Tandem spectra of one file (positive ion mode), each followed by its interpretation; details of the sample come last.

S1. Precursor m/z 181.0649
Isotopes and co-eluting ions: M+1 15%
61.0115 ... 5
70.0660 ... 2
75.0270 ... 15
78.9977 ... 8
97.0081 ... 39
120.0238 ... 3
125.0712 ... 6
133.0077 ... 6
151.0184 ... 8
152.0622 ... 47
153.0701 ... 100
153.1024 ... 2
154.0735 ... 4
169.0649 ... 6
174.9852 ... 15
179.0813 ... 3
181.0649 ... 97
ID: The ion is C13H9O+. (p = 0.94). RT = 3.3 min CE 55.
Peaks:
181.0649 C13H9O+ (precursor)
153.0701 C12H9+
152.0622 C12H8+•
Candidates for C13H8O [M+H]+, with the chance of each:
Fluorenone, O=C1c2ccccc2-c2ccccc21: 0.34
other: 0.66

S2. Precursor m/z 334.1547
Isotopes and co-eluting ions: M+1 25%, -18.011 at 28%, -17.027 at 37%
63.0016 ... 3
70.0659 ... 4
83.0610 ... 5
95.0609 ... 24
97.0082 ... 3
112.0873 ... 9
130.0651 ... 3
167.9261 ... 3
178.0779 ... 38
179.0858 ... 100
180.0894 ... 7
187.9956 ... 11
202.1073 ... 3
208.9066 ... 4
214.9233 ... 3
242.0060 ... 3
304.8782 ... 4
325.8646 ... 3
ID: C20H20N3O2+; most likely C20H19N3O2 as [M+H]+. No structure assigned. Likely class: Fluorenes. (p = 0.96). RT = 3.3 min CE 55.
Peaks:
179.0858 C14H11+
178.0779 C14H10+•
112.0873 C5H10N3+
95.0609 C5H7N2+
83.0610 C4H7N2+
Candidates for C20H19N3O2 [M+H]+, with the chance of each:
O=C(NCCc1cnc[nH]1)OCC1c2ccccc2-c2ccccc21: 0.30
other: 0.70

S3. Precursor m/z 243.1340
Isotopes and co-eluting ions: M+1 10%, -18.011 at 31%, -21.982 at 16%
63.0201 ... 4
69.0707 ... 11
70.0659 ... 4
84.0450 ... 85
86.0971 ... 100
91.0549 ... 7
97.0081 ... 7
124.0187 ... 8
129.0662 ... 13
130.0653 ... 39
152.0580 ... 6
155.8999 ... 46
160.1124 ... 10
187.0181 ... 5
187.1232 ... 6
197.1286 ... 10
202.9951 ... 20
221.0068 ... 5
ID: The ion is C11H19N2O4+. Likely class: Carboxylic acids and derivatives. (p = 1.00). RT = 3.3 min CE 55.
Peaks:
197.1286 C10H17N2O2+
130.0653 C9H8N+
129.0662 C5H9N2O2+
91.0549 C7H7+
86.0971 C5H12N+
84.0450 C4H6NO+
70.0659 C4H8N+
69.0707 C5H9+

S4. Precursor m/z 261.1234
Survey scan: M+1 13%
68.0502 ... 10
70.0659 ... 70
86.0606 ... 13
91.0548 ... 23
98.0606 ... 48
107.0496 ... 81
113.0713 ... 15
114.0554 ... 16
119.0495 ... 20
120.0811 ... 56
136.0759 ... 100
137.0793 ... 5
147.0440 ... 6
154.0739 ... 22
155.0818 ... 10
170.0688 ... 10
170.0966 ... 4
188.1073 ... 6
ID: Level 3: C14H16N2O3 | [M+H]+ | cyclo(tyrosyl-prolyl) or isomer | C1CC2C(O)=NC(Cc3ccc(O)cc3)C(=O)N2C1. RT = 3.4 min CE 55.
Peaks:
188.1073 C12H14NO+
155.0818 C7H11N2O2+
154.0739 C7H10N2O2+•
147.0440 C9H7O2+
136.0759 C8H10NO+
119.0495 C8H7O+
114.0554 C5H8NO2+
113.0713 C5H9N2O+
107.0496 C7H7O+
98.0606 C5H8NO+
91.0548 C7H7+
70.0659 C4H8N+

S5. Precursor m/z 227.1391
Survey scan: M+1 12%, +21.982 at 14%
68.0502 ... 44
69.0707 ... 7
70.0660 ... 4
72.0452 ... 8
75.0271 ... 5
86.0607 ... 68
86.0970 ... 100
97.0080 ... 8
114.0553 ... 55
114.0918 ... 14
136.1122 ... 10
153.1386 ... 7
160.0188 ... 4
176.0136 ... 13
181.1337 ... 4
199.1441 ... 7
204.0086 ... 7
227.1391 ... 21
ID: [M+H]+ of C11H18N2O3. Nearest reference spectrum cyclo(L-Leu-L-4-Hyp), CC(C)CC1NC(=O)C2CC(O)CN2C1=O; the fit is partial, so an isomer is as likely. Class: Organic acids and derivatives / Carboxylic acids and derivatives. RT = 3.4 min CE 55.
Peaks:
227.1391 C11H19N2O3+ (precursor)
199.1441 C10H19N2O2+
181.1337 C10H17N2O+
153.1386 C9H17N2+
136.1122 C9H14N+
114.0918 C6H12NO+
114.0553 C5H8NO2+
86.0970 C5H12N+
86.0607 C4H8NO+
72.0452 C3H6NO+
70.0660 C4H8N+
69.0707 C5H9+
68.0502 C4H6N+

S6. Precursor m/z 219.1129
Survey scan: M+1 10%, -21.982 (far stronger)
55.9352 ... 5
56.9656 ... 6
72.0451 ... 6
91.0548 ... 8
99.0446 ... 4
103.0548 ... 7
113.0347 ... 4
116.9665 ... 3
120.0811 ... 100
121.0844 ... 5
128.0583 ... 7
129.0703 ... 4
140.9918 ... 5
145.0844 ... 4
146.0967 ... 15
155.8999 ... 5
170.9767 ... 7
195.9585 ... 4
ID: C12H15N2O2+; most likely C12H14N2O2 as [M+H]+. No structure assigned. (p = 0.95). RT = 3.4 min CE 55.
Peaks:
146.0967 C10H12N+
120.0811 C8H10N+
103.0548 C8H7+
99.0446 C5H7O2+
91.0548 C7H7+
72.0451 C3H6NO+
Candidates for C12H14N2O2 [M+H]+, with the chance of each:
Cyclo(L-Phe-Ala), CC1NC(=O)C(Cc2ccccc2)NC1=O: 0.45
other: 0.55

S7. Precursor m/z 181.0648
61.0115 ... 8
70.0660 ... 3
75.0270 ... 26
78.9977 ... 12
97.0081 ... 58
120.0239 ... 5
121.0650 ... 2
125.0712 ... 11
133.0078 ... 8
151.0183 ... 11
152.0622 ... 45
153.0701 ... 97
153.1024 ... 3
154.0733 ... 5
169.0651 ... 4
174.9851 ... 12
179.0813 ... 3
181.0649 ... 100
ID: The ion is C13H9O+. (p = 0.94). RT = 3.4 min CE 55.
Peaks:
181.0649 C13H9O+ (precursor)
153.0701 C12H9+
152.0622 C12H8+•
Candidates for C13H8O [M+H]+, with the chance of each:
Fluorenone, O=C1c2ccccc2-c2ccccc21: 0.34
other: 0.66

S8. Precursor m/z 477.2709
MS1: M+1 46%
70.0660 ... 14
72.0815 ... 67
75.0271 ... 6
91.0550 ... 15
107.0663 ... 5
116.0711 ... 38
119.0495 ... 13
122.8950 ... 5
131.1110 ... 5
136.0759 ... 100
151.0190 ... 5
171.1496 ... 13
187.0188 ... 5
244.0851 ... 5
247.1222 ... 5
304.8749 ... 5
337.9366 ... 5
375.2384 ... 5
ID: C24H37N4O6+; most likely C24H36N4O6 as [M+H]+. No structure assigned. (p = 0.97). RT = 3.4 min CE 55.
Peaks:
171.1496 C9H19N2O+
136.0759 C8H10NO+
119.0495 C8H7O+
116.0711 C5H10NO2+
91.0550 C7H7+
72.0815 C4H10N+
70.0660 C4H8N+
Candidates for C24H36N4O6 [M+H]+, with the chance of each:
CC(C)C(N)C(=O)NC(C(=O)NC(Cc1ccc(O)cc1)C(=O)N1CCCC1C(=O)O)C(C)C (in silico): 0.12
other: 0.88

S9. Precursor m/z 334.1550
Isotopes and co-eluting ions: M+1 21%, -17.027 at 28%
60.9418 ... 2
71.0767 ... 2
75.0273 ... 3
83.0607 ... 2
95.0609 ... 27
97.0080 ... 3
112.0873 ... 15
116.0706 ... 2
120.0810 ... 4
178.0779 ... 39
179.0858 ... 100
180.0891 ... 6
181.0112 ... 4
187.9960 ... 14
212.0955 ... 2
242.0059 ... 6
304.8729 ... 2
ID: C20H20N3O2+; most likely C20H19N3O2 as [M+H]+. No structure assigned. Likely class: Fluorenes. (p = 0.97). RT = 3.5 min CE 55.
Peaks:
179.0858 C14H11+
178.0779 C14H10+•
112.0873 C5H10N3+
95.0609 C5H7N2+
Candidates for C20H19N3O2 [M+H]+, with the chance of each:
O=C(NCCc1cnc[nH]1)OCC1c2ccccc2-c2ccccc21: 0.30
other: 0.70

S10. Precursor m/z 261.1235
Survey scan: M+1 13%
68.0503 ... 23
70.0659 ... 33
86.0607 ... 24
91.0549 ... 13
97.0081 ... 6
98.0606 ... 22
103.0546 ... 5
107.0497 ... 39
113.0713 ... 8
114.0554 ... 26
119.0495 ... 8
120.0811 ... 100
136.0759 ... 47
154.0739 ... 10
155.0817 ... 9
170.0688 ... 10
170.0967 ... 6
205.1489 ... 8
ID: C14H17N2O3+; most likely C14H16N2O3 as [M+H]+. No structure assigned. Likely class: Carboxylic acids and derivatives. (p = 0.92). RT = 3.5 min CE 55.
Peaks:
170.0967 C12H12N+
155.0817 C7H11N2O2+
136.0759 C8H10NO+
120.0811 C8H10N+
119.0495 C8H7O+
114.0554 C5H8NO2+
113.0713 C5H9N2O+
107.0497 C7H7O+
103.0546 C8H7+
98.0606 C5H8NO+
91.0549 C7H7+
86.0607 C4H8NO+
70.0659 C4H8N+
68.0503 C4H6N+
Candidates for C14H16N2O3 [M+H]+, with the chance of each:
cyclo(Phe-4-Hyp), O=C1C(Cc2ccccc2)N=C(O)C2CC(O)CN12: 0.30
cyclo(tyrosyl-prolyl), O=C1NC(Cc2ccc(O)cc2)C(=O)N2CCCC12: 0.27
cyclo(-L-Phe-D-6-Hyp), O=C1C(Cc2ccccc2)N=C(O)C2(O)CCCN12: 0.09
O=C1NC(Cc2ccccc2)C(=O)N2CCC(O)C12: 0.03
other: 0.31

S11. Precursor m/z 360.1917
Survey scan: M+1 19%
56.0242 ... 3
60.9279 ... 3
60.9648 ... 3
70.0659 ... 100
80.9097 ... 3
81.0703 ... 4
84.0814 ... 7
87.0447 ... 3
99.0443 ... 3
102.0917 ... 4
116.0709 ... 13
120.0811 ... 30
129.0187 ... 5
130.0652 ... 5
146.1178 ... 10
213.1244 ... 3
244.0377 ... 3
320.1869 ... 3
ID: C19H26N3O4+; most likely C19H25N3O4 as [M+H]+. No structure assigned. Likely class: Polypeptides. (p = 0.97). RT = 3.6 min CE 55.
Peaks:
146.1178 C7H16NO2+
130.0652 C9H8N+
129.0187 C5H5O4+
120.0811 C8H10N+
116.0709 C5H10NO2+
84.0814 C5H10N+
70.0659 C4H8N+
Candidates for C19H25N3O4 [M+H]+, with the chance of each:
Phe-Pro-Pro, NC(Cc1ccccc1)C(=O)N1CCCC1C(=O)N1CCCC1C(=O)O: 0.31
other: 0.69

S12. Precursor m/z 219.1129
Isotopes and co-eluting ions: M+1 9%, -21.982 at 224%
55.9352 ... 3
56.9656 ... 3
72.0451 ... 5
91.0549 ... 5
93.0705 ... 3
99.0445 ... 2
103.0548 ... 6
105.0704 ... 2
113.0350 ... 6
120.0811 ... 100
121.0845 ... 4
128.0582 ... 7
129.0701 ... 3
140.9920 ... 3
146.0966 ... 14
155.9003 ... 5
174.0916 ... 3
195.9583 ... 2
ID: C12H15N2O2+; most likely C12H14N2O2 as [M+H]+. No structure assigned. Likely class: Carboxylic acids and derivatives. (p = 0.96). RT = 3.6 min CE 55.
Peaks:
146.0966 C10H12N+
120.0811 C8H10N+
113.0350 C4H5N2O2+
103.0548 C8H7+
91.0549 C7H7+
72.0451 C3H6NO+
Candidates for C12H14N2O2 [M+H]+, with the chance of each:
Cyclo(L-Phe-Ala), CC1NC(=O)C(Cc2ccccc2)NC1=O: 0.45
other: 0.55

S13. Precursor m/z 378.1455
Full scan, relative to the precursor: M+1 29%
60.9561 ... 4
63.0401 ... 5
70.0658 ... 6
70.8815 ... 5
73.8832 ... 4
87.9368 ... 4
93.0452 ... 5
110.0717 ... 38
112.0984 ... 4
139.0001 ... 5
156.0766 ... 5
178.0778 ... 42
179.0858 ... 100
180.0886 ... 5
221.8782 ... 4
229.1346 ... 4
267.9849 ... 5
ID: C21H20N3O4+; most likely C21H19N3O4 as [M+H]+. No structure assigned. (p = 0.94). RT = 3.6 min CE 55.
Peaks:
179.0858 C14H11+
178.0778 C14H10+•
156.0766 C6H10N3O2+
110.0717 C5H8N3+
93.0452 C5H5N2+
70.0658 C4H8N+
Candidates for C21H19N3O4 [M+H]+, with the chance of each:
O=C(NC(Cc1cnc[nH]1)C(=O)O)OCC1c2ccccc2-c2ccccc21: 0.54
NC(Cc1cnc[nH]1)(C(=O)O)C(=O)OCC1c2ccccc2-c2ccccc21: 0.04
O=C(NC(Cc1ccn[nH]1)C(=O)O)OCC1c2ccccc2-c2ccccc21: 0.04
O=C(NC(Cn1cccn1)C(=O)O)OCC1c2ccccc2-c2ccccc21: 0.03
other: 0.35

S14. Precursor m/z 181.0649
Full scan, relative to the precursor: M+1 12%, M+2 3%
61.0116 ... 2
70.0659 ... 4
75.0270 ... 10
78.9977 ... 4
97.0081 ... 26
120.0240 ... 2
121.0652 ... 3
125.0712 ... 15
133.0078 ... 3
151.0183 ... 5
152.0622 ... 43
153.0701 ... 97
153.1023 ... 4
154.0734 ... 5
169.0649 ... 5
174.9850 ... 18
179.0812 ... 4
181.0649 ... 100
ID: The ion is C13H9O+. (p = 0.94). RT = 3.6 min CE 55.
Peaks:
181.0649 C13H9O+ (precursor)
153.0701 C12H9+
152.0622 C12H8+•
Candidates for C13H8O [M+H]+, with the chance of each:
Fluorenone, O=C1c2ccccc2-c2ccccc21: 0.34
other: 0.66

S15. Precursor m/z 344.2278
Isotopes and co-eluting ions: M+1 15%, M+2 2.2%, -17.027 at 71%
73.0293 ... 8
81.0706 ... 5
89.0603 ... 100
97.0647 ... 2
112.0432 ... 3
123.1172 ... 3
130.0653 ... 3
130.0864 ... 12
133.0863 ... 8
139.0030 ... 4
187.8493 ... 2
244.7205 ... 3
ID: [M+NH4]+ of C14H30O8: heptaethylene glycol, OCCOCCOCCOCCOCCOCCOCCO. Likely class: Organooxygen compounds. (p = 0.95). RT = 3.6 min CE 55.
Peaks:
133.0863 C6H13O3+
89.0603 C4H9O2+
81.0706 C6H9+
73.0293 C3H5O2+
Candidates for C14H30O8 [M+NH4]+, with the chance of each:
heptaethylene glycol, OCCOCCOCCOCCOCCOCCOCCO: 0.95
other: 0.05

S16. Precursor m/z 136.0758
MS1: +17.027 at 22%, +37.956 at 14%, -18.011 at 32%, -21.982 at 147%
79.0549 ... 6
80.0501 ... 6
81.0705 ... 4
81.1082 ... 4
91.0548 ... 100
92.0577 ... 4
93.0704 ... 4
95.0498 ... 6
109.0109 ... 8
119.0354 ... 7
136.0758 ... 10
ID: The ion is C8H10NO+. (p = 1.00). RT = 3.7 min CE 55.
Peaks:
136.0758 C8H10NO+ (precursor)
95.0498 C6H7O+
93.0704 C7H9+
91.0548 C7H7+
80.0501 C5H6N+
79.0549 C6H7+

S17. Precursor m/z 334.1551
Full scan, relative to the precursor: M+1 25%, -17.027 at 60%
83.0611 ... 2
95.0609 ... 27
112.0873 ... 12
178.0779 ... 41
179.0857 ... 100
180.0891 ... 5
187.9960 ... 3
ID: C20H20N3O2+; most likely C20H19N3O2 as [M+H]+. No structure assigned. Likely class: Fluorenes. (p = 0.98). RT = 3.7 min CE 55.
Peaks:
179.0857 C14H11+
178.0779 C14H10+•
112.0873 C5H10N3+
95.0609 C5H7N2+
Candidates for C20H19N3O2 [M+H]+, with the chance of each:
O=C(NCCc1cnc[nH]1)OCC1c2ccccc2-c2ccccc21: 0.30
other: 0.70

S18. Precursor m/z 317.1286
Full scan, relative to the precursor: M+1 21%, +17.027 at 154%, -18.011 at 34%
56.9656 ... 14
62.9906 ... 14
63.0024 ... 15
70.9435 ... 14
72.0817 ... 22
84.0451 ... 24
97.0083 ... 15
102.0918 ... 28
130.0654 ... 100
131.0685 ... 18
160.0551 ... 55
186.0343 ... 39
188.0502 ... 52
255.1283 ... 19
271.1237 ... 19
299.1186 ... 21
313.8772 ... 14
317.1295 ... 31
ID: The ion is C20H17N2O2+. This ion alone may not settle the call. (p = 0.96). RT = 3.7 min CE 55.
Peaks:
317.1295 C20H17N2O2+ (precursor)
299.1186 C20H15N2O+
271.1237 C19H15N2+
130.0654 C9H8N+
84.0451 C4H6NO+

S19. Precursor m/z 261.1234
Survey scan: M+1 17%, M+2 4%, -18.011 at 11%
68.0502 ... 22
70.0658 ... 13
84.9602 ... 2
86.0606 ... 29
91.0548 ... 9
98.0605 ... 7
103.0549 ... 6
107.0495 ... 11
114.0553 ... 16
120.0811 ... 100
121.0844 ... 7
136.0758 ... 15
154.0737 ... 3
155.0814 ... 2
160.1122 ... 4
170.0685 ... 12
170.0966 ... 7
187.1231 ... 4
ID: C14H17N2O3+; most likely C14H16N2O3 as [M+H]+. No structure assigned. Likely class: Carboxylic acids and derivatives. (p = 0.92). RT = 3.7 min CE 55.
Peaks:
187.1231 C12H15N2+
170.0966 C12H12N+
170.0685 C7H10N2O3+•
160.1122 C11H14N+
136.0758 C8H10NO+
120.0811 C8H10N+
114.0553 C5H8NO2+
107.0495 C7H7O+
103.0549 C8H7+
98.0605 C5H8NO+
91.0548 C7H7+
86.0606 C4H8NO+
70.0658 C4H8N+
68.0502 C4H6N+
Candidates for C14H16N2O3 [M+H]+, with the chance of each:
cyclo(Phe-4-Hyp), O=C1C(Cc2ccccc2)N=C(O)C2CC(O)CN12: 0.30
cyclo(tyrosyl-prolyl), O=C1NC(Cc2ccc(O)cc2)C(=O)N2CCCC12: 0.27
cyclo(-L-Phe-D-6-Hyp), O=C1C(Cc2ccccc2)N=C(O)C2(O)CCCN12: 0.09
O=C1NC(Cc2ccccc2)C(=O)N2CCC(O)C12: 0.03
other: 0.31

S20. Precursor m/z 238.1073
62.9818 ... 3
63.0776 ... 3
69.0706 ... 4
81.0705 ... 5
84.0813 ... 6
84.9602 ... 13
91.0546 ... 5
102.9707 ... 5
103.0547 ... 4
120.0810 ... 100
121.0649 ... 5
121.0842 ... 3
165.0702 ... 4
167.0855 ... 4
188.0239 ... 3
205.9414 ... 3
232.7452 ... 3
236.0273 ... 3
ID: C12H16NO4+; most likely C12H15NO4 as [M+H]+. No structure assigned. Likely class: Carboxylic acids and derivatives. (p = 0.94). RT = 3.8 min CE 55.
Peaks:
121.0649 C8H9O+
120.0810 C8H10N+
103.0547 C8H7+
91.0546 C7H7+
84.0813 C5H10N+
81.0705 C6H9+
Candidates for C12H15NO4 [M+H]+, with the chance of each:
N-lactoyl-phenylalanine, CC(O)C(=O)NC(Cc1ccccc1)C(=O)O: 0.06
2-[(2S)-2-amino-3-phenylpropanoyl]oxypropanoic acid, CC(OC(=O)C(N)Cc1ccccc1)C(=O)O: 0.04
other: 0.90

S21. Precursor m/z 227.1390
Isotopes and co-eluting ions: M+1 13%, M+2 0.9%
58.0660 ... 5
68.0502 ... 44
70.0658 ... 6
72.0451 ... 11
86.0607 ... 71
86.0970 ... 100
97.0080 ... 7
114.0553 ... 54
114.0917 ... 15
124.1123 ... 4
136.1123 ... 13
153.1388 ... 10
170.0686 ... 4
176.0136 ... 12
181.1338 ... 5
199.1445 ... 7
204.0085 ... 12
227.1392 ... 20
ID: C11H18N2O3, [M+H]+: cyclo(L-Leu-L-4-Hyp) or an isomer (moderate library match). CC(C)CC1NC(=O)C2CC(O)CN2C1=O. RT = 3.8 min CE 55.
Peaks:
227.1392 C11H19N2O3+ (precursor)
199.1445 C10H19N2O2+
181.1338 C10H17N2O+
153.1388 C9H17N2+
136.1123 C9H14N+
124.1123 C8H14N+
114.0917 C6H12NO+
114.0553 C5H8NO2+
86.0970 C5H12N+
86.0607 C4H8NO+
72.0451 C3H6NO+
70.0658 C4H8N+
68.0502 C4H6N+
58.0660 C3H8N+

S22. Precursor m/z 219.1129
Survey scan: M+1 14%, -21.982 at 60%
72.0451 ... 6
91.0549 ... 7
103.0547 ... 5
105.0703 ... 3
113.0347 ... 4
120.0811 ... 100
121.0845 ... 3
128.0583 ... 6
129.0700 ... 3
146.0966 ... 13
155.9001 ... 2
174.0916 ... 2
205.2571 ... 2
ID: C12H15N2O2+; most likely C12H14N2O2 as [M+H]+. No structure assigned. Likely class: Carboxylic acids and derivatives. (p = 0.98). RT = 3.8 min CE 55.
Peaks:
146.0966 C10H12N+
120.0811 C8H10N+
113.0347 C4H5N2O2+
103.0547 C8H7+
91.0549 C7H7+
72.0451 C3H6NO+
Candidates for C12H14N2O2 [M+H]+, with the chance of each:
Cyclo(L-Phe-Ala), CC1NC(=O)C(Cc2ccccc2)NC1=O: 0.45
other: 0.55

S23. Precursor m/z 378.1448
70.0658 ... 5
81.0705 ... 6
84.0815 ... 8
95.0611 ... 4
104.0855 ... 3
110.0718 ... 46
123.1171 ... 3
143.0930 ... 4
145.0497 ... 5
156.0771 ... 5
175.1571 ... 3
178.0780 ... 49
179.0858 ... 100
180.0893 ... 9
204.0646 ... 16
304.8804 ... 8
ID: C21H20N3O4+; most likely C21H19N3O4 as [M+H]+. No structure assigned. (p = 0.94). RT = 3.8 min CE 55.
Peaks:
179.0858 C14H11+
178.0780 C14H10+•
156.0771 C6H10N3O2+
145.0497 C6H9O4+
110.0718 C5H8N3+
95.0611 C5H7N2+
84.0815 C5H10N+
81.0705 C6H9+
70.0658 C4H8N+
Candidates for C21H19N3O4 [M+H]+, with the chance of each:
O=C(NC(Cc1cnc[nH]1)C(=O)O)OCC1c2ccccc2-c2ccccc21: 0.54
NC(Cc1cnc[nH]1)(C(=O)O)C(=O)OCC1c2ccccc2-c2ccccc21: 0.04
O=C(NC(Cc1ccn[nH]1)C(=O)O)OCC1c2ccccc2-c2ccccc21: 0.04
O=C(NC(Cn1cccn1)C(=O)O)OCC1c2ccccc2-c2ccccc21: 0.03
other: 0.35

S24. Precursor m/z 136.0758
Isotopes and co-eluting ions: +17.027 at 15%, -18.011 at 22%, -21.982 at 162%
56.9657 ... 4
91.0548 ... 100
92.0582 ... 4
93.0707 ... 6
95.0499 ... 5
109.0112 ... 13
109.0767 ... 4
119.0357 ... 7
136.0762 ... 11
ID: The ion is C8H10NO+. (p = 1.00). RT = 3.9 min CE 55.
Peaks:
136.0762 C8H10NO+ (precursor)
95.0499 C6H7O+
93.0707 C7H9+
91.0548 C7H7+

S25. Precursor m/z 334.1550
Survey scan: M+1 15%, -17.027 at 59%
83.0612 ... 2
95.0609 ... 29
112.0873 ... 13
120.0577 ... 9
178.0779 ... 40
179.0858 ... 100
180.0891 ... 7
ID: C20H20N3O2+; most likely C20H19N3O2 as [M+H]+. No structure assigned. (p = 0.99). RT = 3.9 min CE 55.
Peaks:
179.0858 C14H11+
178.0779 C14H10+•
112.0873 C5H10N3+
95.0609 C5H7N2+
Candidates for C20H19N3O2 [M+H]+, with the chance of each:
O=C(NCCc1cnc[nH]1)OCC1c2ccccc2-c2ccccc21: 0.30
other: 0.70

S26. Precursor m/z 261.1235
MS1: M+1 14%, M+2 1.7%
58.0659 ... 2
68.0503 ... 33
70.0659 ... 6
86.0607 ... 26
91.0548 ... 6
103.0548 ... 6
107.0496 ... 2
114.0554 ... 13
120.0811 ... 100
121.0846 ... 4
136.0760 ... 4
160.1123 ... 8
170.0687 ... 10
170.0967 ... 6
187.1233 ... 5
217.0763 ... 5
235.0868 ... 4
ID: cyclo(Phe-4-Hyp), C14H16N2O3, [M+H]+, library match (level 2). SMILES O=C1NC(Cc2ccccc2)C(=O)N2CC(O)CC12. RT = 3.9 min CE 55.
Peaks:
187.1233 C12H15N2+
160.1123 C11H14N+
120.0811 C8H10N+ phenylalanine immonium
114.0554 C5H8NO2+
103.0548 C8H7+
91.0548 C7H7+ benzyl/tropylium
86.0607 C4H8NO+
70.0659 C4H8N+ pyrrolinium (proline/pyrrolidine immonium)
68.0503 C4H6N+
58.0659 C3H8N+

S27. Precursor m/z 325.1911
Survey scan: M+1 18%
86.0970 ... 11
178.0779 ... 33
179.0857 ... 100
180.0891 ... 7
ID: The ion is C20H25N2O2+. Likely class: Fluorenes. (p = 1.00). RT = 3.9 min CE 55.
Peaks:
179.0857 C14H11+
178.0779 C14H10+•
86.0970 C5H12N+

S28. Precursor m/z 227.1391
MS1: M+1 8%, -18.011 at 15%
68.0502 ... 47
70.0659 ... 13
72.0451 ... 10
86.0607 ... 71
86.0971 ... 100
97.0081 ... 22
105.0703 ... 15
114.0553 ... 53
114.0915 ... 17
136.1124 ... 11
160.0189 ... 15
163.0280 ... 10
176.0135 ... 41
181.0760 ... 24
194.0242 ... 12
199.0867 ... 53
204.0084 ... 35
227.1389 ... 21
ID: The ion is C11H19N2O3+. Likely class: Carboxylic acids and derivatives. (p = 0.99). RT = 3.9 min CE 55.
Peaks:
227.1389 C11H19N2O3+ (precursor)
136.1124 C9H14N+
114.0915 C6H12NO+
114.0553 C5H8NO2+
105.0703 C8H9+
86.0971 C5H12N+
86.0607 C4H8NO+
72.0451 C3H6NO+
70.0659 C4H8N+
68.0502 C4H6N+
Candidates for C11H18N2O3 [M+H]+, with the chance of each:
cyclo(2-Hydroxy-Pro-Leu), CC(C)CC1NC(=O)C2(O)CCCN2C1=O: 0.07
cyclo(L-Leu-L-4-Hyp), CC(C)CC1NC(=O)C2CC(O)CN2C1=O: 0.07
other: 0.86

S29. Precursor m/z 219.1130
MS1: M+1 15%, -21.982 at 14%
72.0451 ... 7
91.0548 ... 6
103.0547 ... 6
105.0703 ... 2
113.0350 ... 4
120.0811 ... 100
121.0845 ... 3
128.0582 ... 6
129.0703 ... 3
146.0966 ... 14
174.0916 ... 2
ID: C12H15N2O2+; most likely C12H14N2O2 as [M+H]+. No structure assigned. (p = 0.99). RT = 4.0 min CE 55.
Peaks:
146.0966 C10H12N+
120.0811 C8H10N+
113.0350 C4H5N2O2+
103.0547 C8H7+
91.0548 C7H7+
72.0451 C3H6NO+
Candidates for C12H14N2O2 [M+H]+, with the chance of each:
Cyclo(L-Phe-Ala), CC1NC(=O)C(Cc2ccccc2)NC1=O: 0.45
other: 0.55

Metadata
Sample origin: Bacteroides thetaiotaomicron
MS platform: Thermo Q-Exactive HF
Method: Fmoc-derivatization-LC-HRMS
Material: microbial cells
Treatment: 13C-labelled inulin tracer
Time: 24 h
Strain: ATCC 29148
Title: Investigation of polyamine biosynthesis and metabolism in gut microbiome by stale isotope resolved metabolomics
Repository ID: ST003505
